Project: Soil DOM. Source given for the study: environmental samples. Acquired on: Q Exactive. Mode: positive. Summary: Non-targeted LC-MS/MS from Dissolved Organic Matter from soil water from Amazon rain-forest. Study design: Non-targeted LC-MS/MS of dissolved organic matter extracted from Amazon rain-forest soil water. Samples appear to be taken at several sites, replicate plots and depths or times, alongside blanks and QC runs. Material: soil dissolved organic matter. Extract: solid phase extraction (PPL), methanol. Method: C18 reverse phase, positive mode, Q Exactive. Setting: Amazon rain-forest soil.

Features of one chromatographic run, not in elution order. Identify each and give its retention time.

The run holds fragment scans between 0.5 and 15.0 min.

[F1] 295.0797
below 10% | 295.0785 [precursor]	231.1005	277.1057	165.0541 [C9H9O3+]	189.0901 [C12H13O2+]	193.0491 [C10H9O4+]
10-40% | 123.0435 [C7H7O2+]	263.0536 [C13H11O6+ (CH4O lost)]
above 40% of base peak | 221.0438 [C11H9O5+ (C3H6O2 lost)]
Assignment: Composition C14H15O7+; not identified further. Estimated probability 0.94. Eluted at 3.06 min.

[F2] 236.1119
below 10% | 117.0541 [C5H9O3+]	218.0802
above 40% of base peak | 159.0646 [C7H11O4+ (C2H7NO2 lost)]
Assignment: C9H14O6, seen as [M+NH4]+; assigned to triacetin, CC(=O)OCC(COC(C)=O)OC(C)=O. Estimated probability 0.91. Eluted at 2.49 min.
Candidates for C9H14O6 [M+NH4]+, with the chance of each: triacetin, CC(=O)OCC(COC(C)=O)OC(C)=O 0.91; something else 0.09

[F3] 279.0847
below 10% | 149.0228 [C8H5O3+]	163.0746 [C10H11O2+]	233.0800 [C13H13O4+ (CH2O2 lost)]	149.0590 [C9H9O2+]	234.0751	193.0490 [C10H9O4+ (C4H6O2 lost)]	261.1196	215.1057	201.0898 [C13H13O2+ (CH2O4 lost)]	167.0692 [C9H11O3+]	151.0385 [C8H7O3+]	195.0637 [C10H11O4+ (C4H4O2 lost)]	177.0538 [C10H9O3+]	205.0846 [C12H13O3+ (C2H2O3 lost)]	173.0956 [C12H13O+]	262.0689
10-40% | 111.0436 [C6H7O2+]	261.0746 [C14H13O5+ (H2O lost)]	221.0437 [C11H9O5+ (C3H6O lost)]	191.0691 [C11H11O3+ (C3H4O3 lost)]
above 40% of base peak | 279.0850 [precursor]	219.0642 [C12H11O4+ (C2H4O2 lost)]
Assignment: Composition C14H15O6+; not identified further. Estimated probability 1.00. Eluted at 3.12 min.

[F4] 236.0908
below 10% | 138.0546 [C7H8NO2+ (C5H6O2 lost)]	126.0547 [C6H8NO2+]	190.0845 [C11H12NO2+ (CH2O2 lost)]	218.0794 [C12H12NO3+ (H2O lost)]	111.0435 [C6H7O2+]	168.0645 [C8H10NO3+ (C4H4O lost)]	192.1001
above 40% of base peak | 236.0902 [precursor]	159.0645 [C7H11O4+ (C5H3N lost)]
Assignment: Composition C12H14NO4+; not identified further. Estimated probability 0.99. Eluted at 0.68 min.

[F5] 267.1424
below 10% | 221.0797	203.1054	207.0639	249.0749	161.0957	189.0898	249.1105	87.0436 [C4H7O2+]
10-40% | 89.0594 [C4H9O2+]	133.0854 [C6H13O3+]
above 40% of base peak | 117.0541 [C5H9O3+]
Assignment: Ion C11H23O7+, likely [M+H]+ of C11H22O7; structure open. Estimated probability 0.95. Eluted at 3.31 min.
Candidates for C11H22O7 [M+H]+, with the chance of each: COC(=O)COCCOCCOCCOCCO 0.22; something else 0.78

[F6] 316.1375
below 10% | 299.0775	147.0798 [C10H11O+]	221.1156 [C13H17O3+ (CH5NO4 lost)]	179.1054 [C11H15O2+]	175.1111 [C12H15O+]	173.0946 [C12H13O+]	165.0905 [C10H13O2+]
10-40% | 263.0913 [C14H15O5+ (2 H2O + NH3 lost)]	281.1361	263.1260	217.1221	239.0900 [C12H15O5+ (C2H7NO2 lost)]	189.0911 [C12H13O2+]	207.1013 [C12H15O3+]	221.0800 [C12H13O4+ (C2H9NO3 lost)]	193.0852 [C11H13O3+]	217.0848 [C13H13O3+ (CH9NO4 lost)]	299.1476	161.0954 [C11H13O+]	175.0749 [C11H11O2+]	235.1317	245.1159	191.1058 [C12H15O2+]	281.0667
above 40% of base peak | 281.1004 [C14H17O6+ (H2O + NH3 lost)]	299.1112 [C14H19O7+ (NH3 lost)]	253.1062 [C13H17O5+ (CH5NO2 lost)]	235.0955 [C13H15O4+ (CH7NO3 lost)]
Assignment: Ion C14H22NO7+, likely [M+NH4]+ of C14H18O7; structure open. Estimated probability 0.98. Eluted at 3.44 min.

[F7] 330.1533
10-40% | 277.0697	249.0758	231.1002 [C14H15O3+ (CH9NO4 lost)]	189.0544	259.0956 [C15H15O4+ (H9NO3 lost)]	312.0502	267.1202	193.0838	167.0712	295.1461	205.0839	179.0693 [C10H11O3+]	330.1568 [precursor]	137.0594 [C8H9O2+]	163.1117 [C11H15O+]	231.0647 [C13H11O4+ (C2H13NO3 lost)]	191.0696	203.1070	189.0907 [C12H13O2+]	147.0804 [C10H11O+]
above 40% of base peak | 295.1157 [C15H19O6+ (H2O + NH3 lost)]	295.0799	277.1060 [C15H17O5+ (2 H2O + NH3 lost)]	313.0905	313.1270 [C15H21O7+ (NH3 lost)]	249.1112 [C14H17O4+ (CH7NO3 lost)]	267.0841	256.0808 [C11H14NO6+ (C4H10O lost)]
Assignment: Composition C15H24NO7+; not identified further. Estimated probability 1.00. Eluted at 2.57 min.

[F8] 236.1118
below 10% | 190.0849	84.0443 [C4H6NO+]	144.0651 [C6H10NO3+ (C3H8O3 lost)]	186.0744 [C8H12NO4+ (CH6O2 lost)]	168.0644 [C8H10NO3+ (CH8O3 lost)]	111.0434 [C6H7O2+]	218.0803	204.0862 [C8H14NO5+ (CH4O lost)]	99.0433 [C5H7O2+]	97.0277 [C5H5O2+]	117.0538 [C5H9O3+]	218.1004
10-40% | 126.0544 [C6H8NO2+]	138.0543 [C7H8NO2+ (C2H10O4 lost)]
above 40% of base peak | 159.0646 [C7H11O4+ (C2H7NO2 lost)]
Assignment: Ion C9H18NO6+, likely [M+H]+ of C9H17NO6; structure open. Estimated probability 0.89. Eluted at 0.91 min.

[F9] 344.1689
below 10% | 309.0951
10-40% | 327.1997	177.1114 [C8H17O4+]
above 40% of base peak | 89.0594 [C4H9O2+]	133.0853 [C6H13O3+]
Assignment: Ion C16H26NO7+, likely [M+NH4]+ of C16H22O7; structure open. Estimated probability 0.91. Eluted at 3.15 min.

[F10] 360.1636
10-40% | 261.1112 [C15H17O4+ (CH9NO4 lost)]	297.1311 [C15H21O6+ (CH5NO2 lost)]	247.0952 [C14H15O4+]	297.0952 [C14H17O7+ (C2H9NO lost)]	343.1371 [C16H23O8+ (NH3 lost)]	219.1002 [C13H15O3+]	289.1055 [C16H17O5+ (H9NO3 lost)]	279.0846 [C14H15O6+ (C2H11NO2 lost)]	265.1057 [C14H17O5+ (C2H9NO3 lost)]	233.1165 [C14H17O3+]	251.0905 [C13H15O5+]	265.0695 [C13H13O6+ (C3H13NO2 lost)]	201.0899 [C13H13O2+]	99.0436 [C5H7O2+]	343.1005	205.0851	191.0694 [C11H11O3+]	247.0589 [C13H11O5+]	293.1009 [C15H17O6+ (CH9NO2 lost)]	293.0652	191.1062 [C12H15O2+]	163.0749 [C10H11O2+]	342.0605	283.0807 [C13H15O7+ (C3H11NO lost)]
above 40% of base peak | 325.1262 [C16H21O7+ (H2O + NH3 lost)]	307.1156 [C16H19O6+ (2 H2O + NH3 lost)]	325.0896	279.1208 [C15H19O5+ (CH7NO3 lost)]
Assignment: Ion C16H26NO8+, likely [M+NH4]+ of C16H22O8; structure open. Estimated probability 0.97. Eluted at 3.61 min.

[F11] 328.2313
below 10% | 103.0384 [C4H7O3+]	219.1001	229.0847	311.0771	293.0693	247.0584	87.0438 [C4H7O2+]
10-40% | 177.1118 [C8H17O4+]	293.1010	311.1116	247.0948	275.0900	265.1046	205.0851
above 40% of base peak | 283.1735 [C12H27O7+ (C2H7N lost)]	89.0594 [C4H9O2+]	133.0854 [C6H13O3+]
Assignment: Ion C14H34NO7+, likely [M+NH4]+ of C14H30O7; structure open. Estimated probability 0.95. Eluted at 2.86 min.

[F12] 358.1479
below 10% | 305.1375	323.0747	263.0905 [C14H15O5+ (C2H9NO3 lost)]	189.0903 [C12H13O2+]	207.1217 [C9H19O5+]	281.0994	217.0852 [C13H13O3+]	323.1473	235.1158 [C10H19O6+]	249.1105 [C14H17O4+]	205.0850 [C12H13O3+]	177.1115 [C8H17O4+]	295.0834
10-40% | 323.1107 [C16H19O7+ (H2O + NH3 lost)]	87.0437 [C4H7O2+]	341.1815	277.1050 [C15H17O5+ (CH7NO3 lost)]	305.1004 [C16H17O6+ (2 H2O + NH3 lost)]	295.1162 [C15H19O6+ (CH5NO2 lost)]	341.1185	259.0957 [C15H15O4+ (CH9NO4 lost)]	131.0698 [C6H11O3+]	147.0644 [C6H11O4+]	175.0957 [C8H15O4+]
above 40% of base peak | 103.0385 [C4H7O3+]	89.0594 [C4H9O2+]	133.0853 [C6H13O3+]
Assignment: Ion C16H24NO8+, likely [M+NH4]+ of C16H20O8; structure open. Estimated probability 0.98. Eluted at 3.33 min.

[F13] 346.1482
10-40% | 205.0854 [C12H13O3+]	311.0742	89.0594 [C4H9O2+]	329.1206 [C15H21O8+ (NH3 lost)]	293.1368	251.0898 [C13H15O5+ (C2H9NO3 lost)]	177.0903 [C11H13O2+]	283.0793 [C13H15O7+ (C2H9NO lost)]	191.0696	219.1006 [C13H15O3+]	133.0854 [C6H13O3+]	311.1470	223.0952 [C12H15O4+]	233.0798 [C13H13O4+]	163.0749 [C10H11O2+]	191.1059 [C12H15O2+]	203.1059 [C13H15O2+]	251.0542 [C12H11O6+ (C3H13NO2 lost)]	179.0697 [C10H11O3+]	223.0595	275.0901 [C15H15O5+ (H9NO3 lost)]	237.1117 [C13H17O4+]	265.0694 [C13H13O6+ (C2H11NO2 lost)]
above 40% of base peak | 311.1106 [C15H19O7+ (H2O + NH3 lost)]	293.1006 [C15H17O6+ (2 H2O + NH3 lost)]	265.1058 [C14H17O5+ (CH7NO3 lost)]	247.0953 [C14H15O4+ (CH9NO4 lost)]	283.1156 [C14H19O6+ (CH5NO2 lost)]
Assignment: Ion C15H24NO8+, likely [M+NH4]+ of C15H20O8; structure open. Estimated probability 0.95. Eluted at 3.22 min.

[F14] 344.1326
10-40% | 327.1426	281.1361	203.1054 [C13H15O2+]	221.0798 [C12H13O4+]	189.0905 [C12H13O2+]	249.0747 [C13H13O5+ (C2H9NO3 lost)]	267.0849 [C13H15O6+ (C2H7NO2 lost)]	203.0695 [C12H11O3+]	161.0954 [C11H13O+]	217.0851 [C13H13O3+]	249.1110 [C14H17O4+ (CH5NO4 lost)]	235.0947 [C13H15O4+]	273.1107	277.0700 [C14H13O6+ (CH9NO2 lost)]	177.0907 [C11H13O2+]	207.1006 [C12H15O3+]	205.0846 [C12H13O3+]	89.0595 [C4H9O2+]	207.0645 [C11H11O4+]
above 40% of base peak | 309.0946 [C15H17O7+ (H2O + NH3 lost)]	309.1311	327.1052 [C15H19O8+ (NH3 lost)]	291.1205	263.0905 [C14H15O5+ (CH7NO3 lost)]	291.0844 [C15H15O6+ (2 H2O + NH3 lost)]	281.1004 [C14H17O6+ (CH5NO2 lost)]	263.1249	245.1155
Assignment: Ion C15H22NO8+, likely [M+NH4]+ of C15H18O8; structure open. Estimated probability 0.94. Eluted at 3.55 min.

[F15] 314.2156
below 10% | 233.1158	297.0950	219.0997	279.0849	215.1056	251.1269	233.0800	191.1053	251.0903	177.0903	243.1008	187.1109	173.0954	163.0747 [C10H11O2+]
10-40% | 147.1009 [C7H15O3+]	279.1212	297.1318	261.1107	177.1112
above 40% of base peak | 103.0749 [C5H11O2+]	89.0594 [C4H9O2+]	297.1889 [C13H29O7+ (NH3 lost)]	133.0853 [C6H13O3+]
Assignment: Ion C13H32NO7+, likely [M+NH4]+ of C13H28O7; structure open. Estimated probability 0.99. Eluted at 3.63 min.
Candidates for C13H28O7 [M+NH4]+, with the chance of each: hexaethylene glycol monomethyl ether, COCCOCCOCCOCCOCCOCCO 0.46; something else 0.54

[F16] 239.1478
below 10% | 177.1114 [C8H17O4+ (C2H6O2 lost)]
10-40% | 239.1480 [precursor]
above 40% of base peak | 89.0593 [C4H9O2+]	133.0853 [C6H13O3+]
Assignment: Composition C10H23O6+; not identified further. May be an in-source fragment. Estimated probability 1.00. Eluted at 2.41 min.

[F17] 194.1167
below 10% | 107.0485 [C7H7O+ (C4H9NO lost)]	179.0931	176.0701
above 40% of base peak | 194.1165 [precursor]	135.0434 [C8H7O2+ (C3H9N lost)]
Assignment: Composition C11H16NO2+; not identified further. Estimated probability 1.00. Eluted at 0.66 min.
